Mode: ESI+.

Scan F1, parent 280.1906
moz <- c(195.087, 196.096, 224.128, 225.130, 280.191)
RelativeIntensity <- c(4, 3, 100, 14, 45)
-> C16H26NO3+; most likely C16H25NO3 as [M+H]+. No structure assigned. Retention time: 6.5 min.
Assigned peaks: 224.128 C12H18NO3+ (C4H8 lost) | 280.191 precursor

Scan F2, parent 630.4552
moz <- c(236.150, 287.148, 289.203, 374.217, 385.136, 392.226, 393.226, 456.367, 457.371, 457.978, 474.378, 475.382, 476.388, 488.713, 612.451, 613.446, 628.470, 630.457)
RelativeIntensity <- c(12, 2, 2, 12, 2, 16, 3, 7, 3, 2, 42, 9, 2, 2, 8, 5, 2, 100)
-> Unassigned. Retention time: 7.5 min.

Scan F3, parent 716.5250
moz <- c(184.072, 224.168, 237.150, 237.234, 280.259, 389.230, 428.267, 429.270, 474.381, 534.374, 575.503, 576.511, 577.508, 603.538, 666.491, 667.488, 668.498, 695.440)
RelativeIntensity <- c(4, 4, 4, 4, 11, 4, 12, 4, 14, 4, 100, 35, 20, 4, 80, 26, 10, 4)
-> phosphatidylethanolamine; PE 34:2; C39H74NO8P; [M+H]+. Retention time: 7.8 min.
Assigned peaks: 389.230 C16H38O8P+ | 428.267 C23H41O5P+• | 575.503 C37H67O4+ (C2H8NO4P lost) | 576.511 C33H71NO4P+ (C6H4O4 lost)

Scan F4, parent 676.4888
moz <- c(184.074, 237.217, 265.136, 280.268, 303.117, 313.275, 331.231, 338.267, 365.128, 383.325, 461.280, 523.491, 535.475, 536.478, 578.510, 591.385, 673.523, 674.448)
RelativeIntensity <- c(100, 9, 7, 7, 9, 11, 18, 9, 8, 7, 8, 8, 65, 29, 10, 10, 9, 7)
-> Composition C36H71NO8P+; not identified further. Likely class: Glycerophospholipids. Retention time: 7.9 min.
Assigned peaks: 184.074 C5H15NO4P+ | 313.275 C22H35N+• | 331.231 C24H29N+• | 338.267 C20H36NO3+

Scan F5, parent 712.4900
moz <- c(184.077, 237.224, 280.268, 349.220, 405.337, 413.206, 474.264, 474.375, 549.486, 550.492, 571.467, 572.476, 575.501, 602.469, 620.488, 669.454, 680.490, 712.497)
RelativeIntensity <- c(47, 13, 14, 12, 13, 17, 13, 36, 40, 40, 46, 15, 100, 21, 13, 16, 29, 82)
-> The ion is best explained as C39H71NO8P+. Retention time: 8.1 min.
Assigned peaks: 405.337 C26H45O3+ | 549.486 C35H65O4+ (C4H6NO4P lost) | 575.501 C37H67O4+ (C2H4NO4P lost) | 602.469 C37H65NO3P+ (C2H6O5 lost) | 712.497 precursor

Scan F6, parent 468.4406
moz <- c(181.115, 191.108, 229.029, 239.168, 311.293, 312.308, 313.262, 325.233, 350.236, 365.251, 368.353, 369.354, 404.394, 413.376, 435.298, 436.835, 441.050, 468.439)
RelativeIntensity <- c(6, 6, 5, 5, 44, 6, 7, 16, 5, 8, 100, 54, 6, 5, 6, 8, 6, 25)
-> Composition C29H58NO3+; not identified further. Retention time: 8.2 min.
Assigned peaks: 311.293 C20H39O2+ (C9H19NO lost) | 368.353 C23H46NO2+ (C6H12O lost) | 468.439 precursor

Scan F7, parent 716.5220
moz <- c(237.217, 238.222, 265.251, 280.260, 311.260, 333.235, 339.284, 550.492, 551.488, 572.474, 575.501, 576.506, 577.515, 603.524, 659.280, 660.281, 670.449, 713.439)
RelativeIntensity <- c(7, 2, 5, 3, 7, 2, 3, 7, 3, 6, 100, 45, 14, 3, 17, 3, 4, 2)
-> Level 3: PE 34:2 | C39H74NO8P | [M+H]+. Retention time: 8.4 min.
Assigned peaks: 575.501 C37H67O4+ (C2H8NO4P lost)

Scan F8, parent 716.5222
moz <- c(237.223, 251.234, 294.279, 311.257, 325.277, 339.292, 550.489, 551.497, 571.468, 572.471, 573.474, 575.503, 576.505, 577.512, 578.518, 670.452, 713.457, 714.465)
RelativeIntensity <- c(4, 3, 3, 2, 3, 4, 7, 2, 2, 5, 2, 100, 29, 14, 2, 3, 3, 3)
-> phosphatidylethanolamine; PE 34:2; C39H74NO8P; [M+H]+. Only the total of carbons and double bonds is known. Retention time: 8.8 min.
Assigned peaks: 575.503 C37H67O4+ (C2H8NO4P lost)

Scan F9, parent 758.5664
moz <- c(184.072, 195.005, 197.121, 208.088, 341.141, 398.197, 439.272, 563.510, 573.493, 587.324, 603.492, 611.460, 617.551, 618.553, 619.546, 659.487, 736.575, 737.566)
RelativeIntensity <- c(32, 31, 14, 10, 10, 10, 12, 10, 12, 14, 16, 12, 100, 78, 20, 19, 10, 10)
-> Composition C42H81NO8P+; not identified further. Retention time: 8.9 min.
Assigned peaks: 184.072 C9H12O4+• | 195.005 C5H8O6P+ | 573.493 C40H63NO+• | 611.460 C39H64O3P+ (C3H17NO5 lost) | 617.551 C40H73O4+ (C2H8NO4P lost)

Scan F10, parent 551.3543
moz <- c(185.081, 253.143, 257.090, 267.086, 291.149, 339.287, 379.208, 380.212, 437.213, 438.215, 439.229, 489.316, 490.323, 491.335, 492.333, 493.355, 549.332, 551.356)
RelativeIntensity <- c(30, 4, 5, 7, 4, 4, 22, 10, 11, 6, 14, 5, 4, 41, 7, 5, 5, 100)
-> C29H52NaO8+; most likely C29H52O8 as [M+Na]+. No structure assigned. Retention time: 9.0 min.
Assigned peaks: 185.081 C9H13O4+ | 253.143 C14H21O4+ | 267.086 C13H15O6+ | 339.287 C19H40NaO3+ | 379.208 C19H32NaO6+ (C10H20O2 lost) | 437.213 C21H34NaO8+ (C8H18 lost) | 439.229 C21H36NaO8+ (C8H16 lost) | 489.316 C27H46NaO6+ (C2H6O2 lost) | 551.356 precursor

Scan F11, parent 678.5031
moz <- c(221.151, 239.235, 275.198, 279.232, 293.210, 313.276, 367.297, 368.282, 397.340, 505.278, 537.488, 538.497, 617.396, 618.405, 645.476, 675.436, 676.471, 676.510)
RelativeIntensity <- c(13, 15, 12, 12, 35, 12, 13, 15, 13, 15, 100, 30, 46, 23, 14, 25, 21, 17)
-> phosphatidylethanolamine; PE 31:0; C36H72NO8P; [M+H]+. Sum composition; the individual chains are not resolved. Retention time: 9.0 min.
Assigned peaks: 279.232 C18H31O2+ | 293.210 C18H29O3+ | 313.276 C22H35N+• | 367.297 C19H44O4P+ | 537.488 C34H65O4+ (C2H8NO4P lost)

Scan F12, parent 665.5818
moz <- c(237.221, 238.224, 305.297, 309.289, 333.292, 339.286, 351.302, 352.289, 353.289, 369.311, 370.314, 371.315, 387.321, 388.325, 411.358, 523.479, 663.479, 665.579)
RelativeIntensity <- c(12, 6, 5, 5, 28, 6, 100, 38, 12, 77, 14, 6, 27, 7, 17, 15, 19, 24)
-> C40H77N2O5+; most likely C40H76N2O5 as [M+H]+. No structure assigned. Retention time: 9.2 min.
Candidates for C40H76N2O5 [M+H]+, with the chance of each: CCCCCCCCCCCCCC(CC(=O)NC(CCCN)C(=O)O)OC(=O)CCCCCCCCCC1CC1CCCCCC, p=21% | CCCCCCCCCC=CCCCCCCCC(=O)OC(CCCCCCCC)CCCCCCC(=O)NC(CCCN)C(=O)O, p=18% | none of these, p=61%
Assigned peaks: 237.221 C16H29O+ | 309.289 C19H37N2O+ | 351.302 C21H39N2O2+ | 369.311 C21H41N2O3+ | 387.321 C21H43N2O4+ | 411.358 C24H47N2O3+ | 665.579 precursor

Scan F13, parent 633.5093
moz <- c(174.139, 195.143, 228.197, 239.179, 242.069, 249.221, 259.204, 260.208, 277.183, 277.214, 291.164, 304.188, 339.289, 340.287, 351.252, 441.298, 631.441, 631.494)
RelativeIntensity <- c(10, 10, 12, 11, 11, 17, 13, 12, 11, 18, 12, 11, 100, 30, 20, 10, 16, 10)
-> Composition C39H69O6+; not identified further. Retention time: 9.7 min.
Assigned peaks: 174.139 C13H18+• | 239.179 C18H23+ | 249.221 C17H29O+ | 339.289 C21H39O3+ | 351.252 C21H35O4+

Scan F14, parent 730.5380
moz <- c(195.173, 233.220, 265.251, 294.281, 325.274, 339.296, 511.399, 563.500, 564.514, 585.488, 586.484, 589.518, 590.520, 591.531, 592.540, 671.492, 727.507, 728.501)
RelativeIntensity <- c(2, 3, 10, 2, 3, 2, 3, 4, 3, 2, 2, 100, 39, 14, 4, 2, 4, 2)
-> PE 35:2, C40H76NO8P, [M+H]+; phosphatidylethanolamine by its class-specific fragments. Retention time: 10.0 min.
Assigned peaks: 563.500 C36H67O4+ (C4H10NO4P lost) | 589.518 C38H69O4+ (C2H8NO4P lost)

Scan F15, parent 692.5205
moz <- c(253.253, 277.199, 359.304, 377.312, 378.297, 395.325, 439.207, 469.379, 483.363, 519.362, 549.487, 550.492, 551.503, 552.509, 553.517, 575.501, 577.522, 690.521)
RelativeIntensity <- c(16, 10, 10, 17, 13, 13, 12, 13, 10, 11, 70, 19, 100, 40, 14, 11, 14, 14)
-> PE 32:0, C37H74NO8P, [M+H]+; phosphatidylethanolamine by its class-specific fragments. Sum composition; the individual chains are not resolved. Retention time: 10.1 min.
Assigned peaks: 253.253 C17H33O+ | 469.379 C28H54O3P+ | 549.487 C35H65O4+ (C2H10NO4P lost) | 551.503 C35H67O4+ (C2H8NO4P lost) | 553.517 C35H69O4+ (C2H6NO4P lost)

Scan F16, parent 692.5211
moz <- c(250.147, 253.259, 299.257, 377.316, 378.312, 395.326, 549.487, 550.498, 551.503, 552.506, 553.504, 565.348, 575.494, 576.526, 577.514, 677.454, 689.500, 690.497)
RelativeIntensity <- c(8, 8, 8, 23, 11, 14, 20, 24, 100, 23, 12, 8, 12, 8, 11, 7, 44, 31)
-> Fragments are those of a phosphatidylethanolamine. Mass fits PE 32:0, C37H74NO8P, as [M+H]+. Only the total of carbons and double bonds is known. Retention time: 10.3 min.
Assigned peaks: 299.257 C18H35O3+ | 377.316 C21H46O3P+ | 378.312 C20H45NO3P+ | 549.487 C35H65O4+ (C2H10NO4P lost) | 550.498 C31H69NO4P+ (C6H6O4 lost) | 551.503 C35H67O4+ (C2H8NO4P lost)

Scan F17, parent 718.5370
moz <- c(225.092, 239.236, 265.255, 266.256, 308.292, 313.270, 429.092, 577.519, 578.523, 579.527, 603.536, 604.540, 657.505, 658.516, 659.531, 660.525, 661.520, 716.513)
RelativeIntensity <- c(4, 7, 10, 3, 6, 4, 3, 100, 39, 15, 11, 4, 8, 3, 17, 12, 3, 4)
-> Level 3: PE 34:1 | C39H76NO8P | [M+H]+. Only the total of carbons and double bonds is known. Retention time: 10.6 min.
Assigned peaks: 239.236 C16H31O+ | 577.519 C37H69O4+ (C2H8NO4P lost)

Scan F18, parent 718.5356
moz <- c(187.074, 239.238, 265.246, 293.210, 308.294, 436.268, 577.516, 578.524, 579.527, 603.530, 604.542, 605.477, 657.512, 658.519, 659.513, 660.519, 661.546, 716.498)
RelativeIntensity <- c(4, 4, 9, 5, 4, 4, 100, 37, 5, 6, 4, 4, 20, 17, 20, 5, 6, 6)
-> PE 34:1, C39H76NO8P, [M+H]+; phosphatidylethanolamine by its class-specific fragments. Sum composition; the individual chains are not resolved. Retention time: 10.6 min.
Assigned peaks: 187.074 C5H16O5P+ | 293.210 C18H29O3+ | 308.294 C20H38NO+ | 578.524 C33H73NO4P+ (C6H4O4 lost) | 658.519 C37H73NO6P+ (C2H4O2 lost)

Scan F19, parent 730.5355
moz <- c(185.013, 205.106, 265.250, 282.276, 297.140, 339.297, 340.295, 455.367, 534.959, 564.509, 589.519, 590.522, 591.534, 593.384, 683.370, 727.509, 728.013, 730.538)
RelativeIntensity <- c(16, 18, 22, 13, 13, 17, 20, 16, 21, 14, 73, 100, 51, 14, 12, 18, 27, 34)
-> Level 3: PE 35:2 | C40H76NO8P | [M+H]+. Sum composition; the individual chains are not resolved. Retention time: 10.7 min.
Assigned peaks: 205.106 C9H17O5+ | 564.509 C32H71NO4P+ (C8H6O4 lost) | 589.519 C38H69O4+ (C2H8NO4P lost) | 591.534 C38H71O4+ (C2H6NO4P lost)

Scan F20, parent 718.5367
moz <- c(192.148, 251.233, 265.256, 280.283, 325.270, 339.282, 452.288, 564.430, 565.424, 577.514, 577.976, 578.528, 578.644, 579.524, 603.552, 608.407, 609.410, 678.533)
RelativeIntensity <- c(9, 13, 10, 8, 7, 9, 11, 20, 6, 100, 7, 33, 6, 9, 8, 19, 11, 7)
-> [M+H]+ of PE 34:1, C39H76NO8P (rule-based lipid annotation). Only the total of carbons and double bonds is known. Retention time: 10.8 min.
Assigned peaks: 565.424 C30H62O7P+ (C9H15NO lost) | 578.528 C33H73NO4P+ (C6H4O4 lost)

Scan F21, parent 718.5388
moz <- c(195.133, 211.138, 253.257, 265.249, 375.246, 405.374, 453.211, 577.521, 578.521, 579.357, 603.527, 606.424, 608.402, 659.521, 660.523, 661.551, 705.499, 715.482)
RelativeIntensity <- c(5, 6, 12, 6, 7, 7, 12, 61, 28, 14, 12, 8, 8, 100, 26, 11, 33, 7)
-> PE 34:1, C39H76NO8P, [M+H]+; phosphatidylethanolamine by its class-specific fragments. Sum composition; the individual chains are not resolved. Retention time: 11.1 min.
Assigned peaks: 405.374 C27H49O2+

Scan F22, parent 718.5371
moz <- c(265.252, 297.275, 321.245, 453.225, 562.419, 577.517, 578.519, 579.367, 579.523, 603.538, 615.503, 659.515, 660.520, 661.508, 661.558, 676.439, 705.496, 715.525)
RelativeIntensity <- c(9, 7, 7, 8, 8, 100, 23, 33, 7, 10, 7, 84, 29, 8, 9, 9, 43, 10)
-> Level 3: PE 34:1 | C39H76NO8P | [M+H]+. Sum composition; the individual chains are not resolved. Retention time: 11.1 min.
Assigned peaks: 265.252 C18H33O+ | 577.517 C37H69O4+ (C2H8NO4P lost)

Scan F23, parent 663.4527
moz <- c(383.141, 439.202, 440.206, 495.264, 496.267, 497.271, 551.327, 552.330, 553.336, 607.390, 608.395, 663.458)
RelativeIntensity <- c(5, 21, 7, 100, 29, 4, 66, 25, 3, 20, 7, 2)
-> Putatively Tris(2,4-di-tert-butylphenyl)phosphate (C42H63O4P, [M+H]+): CC(C)(C)c1ccc(OP(=O)(Oc2ccc(C(C)(C)C)cc2C(C)(C)C)Oc2ccc(C(C)(C)C)cc2C(C)(C)C)c(C(C)(C)C)c1. Retention time: 11.3 min.
Assigned peaks: 383.141 C22H24O4P+ | 439.202 C26H32O4P+ | 495.264 C30H40O4P+ (C12H24 lost) | 551.327 C34H48O4P+ (C8H16 lost) | 607.390 C38H56O4P+ (C4H8 lost) | 663.458 precursor

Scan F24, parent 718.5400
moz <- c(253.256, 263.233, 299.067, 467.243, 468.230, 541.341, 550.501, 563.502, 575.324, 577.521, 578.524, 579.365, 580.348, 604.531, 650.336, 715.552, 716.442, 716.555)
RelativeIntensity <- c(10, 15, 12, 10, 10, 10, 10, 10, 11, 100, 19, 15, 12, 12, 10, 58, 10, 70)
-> Lipid: PE 34:1 (C39H76NO8P, [M+H]+). Retention time: 12.0 min.
Assigned peaks: 299.067 C13H16O6P+ | 563.502 C36H67O4+ (C3H10NO4P lost) | 577.521 C37H69O4+ (C2H8NO4P lost) | 604.531 C38H70NO4+ (CH7O4P lost)

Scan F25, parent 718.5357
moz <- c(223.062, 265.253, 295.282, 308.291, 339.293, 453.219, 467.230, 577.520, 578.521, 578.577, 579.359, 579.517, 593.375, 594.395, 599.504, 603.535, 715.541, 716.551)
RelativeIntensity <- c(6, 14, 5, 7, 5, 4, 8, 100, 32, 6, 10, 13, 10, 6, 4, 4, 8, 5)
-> phosphatidylethanolamine; PE 34:1; C39H76NO8P; [M+H]+. Only the total of carbons and double bonds is known. Retention time: 12.0 min.
Assigned peaks: 265.253 C18H33O+ | 577.520 C37H69O4+ (C2H8NO4P lost)

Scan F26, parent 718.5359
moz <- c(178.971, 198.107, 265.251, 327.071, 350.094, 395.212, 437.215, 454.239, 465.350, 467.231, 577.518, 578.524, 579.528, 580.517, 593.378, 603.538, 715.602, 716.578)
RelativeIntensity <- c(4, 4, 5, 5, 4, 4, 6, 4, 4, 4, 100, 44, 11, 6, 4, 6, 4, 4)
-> Fragments are those of a phosphatidylethanolamine. Mass fits PE 34:1, C39H76NO8P, as [M+H]+. Only the total of carbons and double bonds is known. Retention time: 12.1 min.
Assigned peaks: 577.518 C37H69O4+ (C2H8NO4P lost)

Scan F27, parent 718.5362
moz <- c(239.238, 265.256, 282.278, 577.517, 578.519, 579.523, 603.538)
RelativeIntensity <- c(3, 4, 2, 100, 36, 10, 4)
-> Lipid: PE 34:1 (C39H76NO8P, [M+H]+). Sum composition; the individual chains are not resolved. Retention time: 12.1 min.
Assigned peaks: 577.517 C37H69O4+ (C2H8NO4P lost)

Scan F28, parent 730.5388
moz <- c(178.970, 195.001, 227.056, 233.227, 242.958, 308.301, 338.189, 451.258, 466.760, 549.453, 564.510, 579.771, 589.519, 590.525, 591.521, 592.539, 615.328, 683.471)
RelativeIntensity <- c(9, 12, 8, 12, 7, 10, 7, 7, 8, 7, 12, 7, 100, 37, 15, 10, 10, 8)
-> Lipid: PE 35:2 (C40H76NO8P, [M+H]+). Sum composition; the individual chains are not resolved. Retention time: 12.2 min.
Assigned peaks: 233.227 C17H29+ | 564.510 C32H71NO4P+ (C8H6O4 lost) | 589.519 C38H69O4+ (C2H8NO4P lost)

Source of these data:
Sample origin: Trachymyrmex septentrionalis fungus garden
Mass spectrometer: maXis
Study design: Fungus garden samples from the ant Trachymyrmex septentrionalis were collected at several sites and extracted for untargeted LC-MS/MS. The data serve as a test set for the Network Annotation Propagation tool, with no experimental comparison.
Material: fungus garden
Method: C18 reversed phase, ESI, maXis Q-TOF
Extract: dichloromethane/methanol
Title: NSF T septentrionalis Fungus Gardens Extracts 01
